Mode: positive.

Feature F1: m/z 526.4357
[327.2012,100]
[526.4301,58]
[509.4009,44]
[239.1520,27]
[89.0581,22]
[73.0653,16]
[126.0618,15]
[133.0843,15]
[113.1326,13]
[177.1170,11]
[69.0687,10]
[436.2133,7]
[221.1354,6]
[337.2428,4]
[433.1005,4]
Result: Ion formula C27H60NO8+; adduct and structure open. Class: Organooxygen compounds. Elutes at 12.4 min.

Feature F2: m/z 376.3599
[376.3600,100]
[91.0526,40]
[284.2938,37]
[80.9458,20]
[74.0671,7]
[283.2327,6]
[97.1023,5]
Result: Unknown. Elutes at 13.6 min.

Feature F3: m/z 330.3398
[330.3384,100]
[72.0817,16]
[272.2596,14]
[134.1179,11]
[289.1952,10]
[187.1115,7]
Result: Ion formula C20H44NO2+; adduct and structure open. Elutes at 13.5 min.

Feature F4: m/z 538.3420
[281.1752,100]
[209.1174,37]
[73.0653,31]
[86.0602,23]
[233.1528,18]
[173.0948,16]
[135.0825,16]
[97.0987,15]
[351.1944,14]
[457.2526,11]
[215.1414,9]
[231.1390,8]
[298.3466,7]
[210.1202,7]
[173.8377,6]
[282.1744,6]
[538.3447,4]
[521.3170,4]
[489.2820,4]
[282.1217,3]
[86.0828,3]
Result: Ion formula C29H48NO8+; adduct and structure open. Class: Benzene and substituted derivatives. Elutes at 13.0 min.

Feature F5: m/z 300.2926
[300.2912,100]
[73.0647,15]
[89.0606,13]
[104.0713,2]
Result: Likely formula C18H37NO2 ([M+H]+, ion C18H38NO2+). Elutes at 10.2 min.

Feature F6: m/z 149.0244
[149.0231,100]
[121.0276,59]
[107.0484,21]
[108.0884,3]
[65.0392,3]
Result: Ion formula C8H5O3+; adduct and structure open. Elutes at 12.3 min.

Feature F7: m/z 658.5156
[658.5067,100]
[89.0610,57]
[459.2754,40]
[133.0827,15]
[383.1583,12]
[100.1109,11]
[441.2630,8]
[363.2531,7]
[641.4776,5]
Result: Unassigned. Elutes at 12.1 min.

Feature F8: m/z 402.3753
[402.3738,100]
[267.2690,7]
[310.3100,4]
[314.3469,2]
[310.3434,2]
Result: Ion formula C27H48NO+; adduct and structure open. Elutes at 13.6 min.
Candidates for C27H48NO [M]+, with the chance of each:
- 4-benzyl-4-hexadecylmorpholin-4-ium, CCCCCCCCCCCCCCCC[N+]1(Cc2ccccc2)CCOCC1 (0.28)
- not listed (0.72)

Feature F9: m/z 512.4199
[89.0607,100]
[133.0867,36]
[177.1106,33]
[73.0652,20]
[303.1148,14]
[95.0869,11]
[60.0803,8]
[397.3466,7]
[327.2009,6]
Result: Likely formula C26H54O8 ([M+NH4]+, ion C26H58NO8+). Class: Organooxygen compounds. Elutes at 12.9 min.
Candidates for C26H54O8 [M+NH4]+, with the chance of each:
- Dodecylheptaglycol, CCCCCCCCCCCCOCCOCCOCCOCCOCCOCCOCCO (0.30)
- CCCCCCCCCCC(C)OCCOCCOCCOCCOCCOCCOCCO (in silico) (0.05)
- not listed (0.65)

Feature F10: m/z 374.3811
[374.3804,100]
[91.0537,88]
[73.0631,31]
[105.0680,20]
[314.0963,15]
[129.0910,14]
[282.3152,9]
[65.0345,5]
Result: Ion formula C26H48N+; adduct and structure open. Elutes at 10.1 min.

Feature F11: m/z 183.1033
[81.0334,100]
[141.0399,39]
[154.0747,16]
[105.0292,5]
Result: Likely formula C10H14O3 ([M+H]+, ion C10H15O3+). Elutes at 12.2 min.
Candidates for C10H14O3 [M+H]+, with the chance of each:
- Furfuryl pentanoate, CCCCC(=O)OCc1ccco1 (0.30)
- Furfuryl isovalerate, CC(C)CC(=O)OCc1ccco1 (0.15)
- not listed (0.55)

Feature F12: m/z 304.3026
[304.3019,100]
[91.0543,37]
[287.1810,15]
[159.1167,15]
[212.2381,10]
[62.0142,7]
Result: Ion formula C21H38N+; adduct and structure open. Elutes at 11.8 min.

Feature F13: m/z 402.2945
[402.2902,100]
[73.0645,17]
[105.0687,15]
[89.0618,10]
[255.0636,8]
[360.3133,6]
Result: Unassigned. Elutes at 9.8 min.

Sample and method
Instrument: 6560 Q-TOF LC/MS
Study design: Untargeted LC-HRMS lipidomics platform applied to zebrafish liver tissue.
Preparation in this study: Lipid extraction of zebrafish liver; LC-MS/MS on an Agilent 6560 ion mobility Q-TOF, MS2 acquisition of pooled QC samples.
Run type: pooled QC
Study: Lipidomics of zebrafish liver tissues
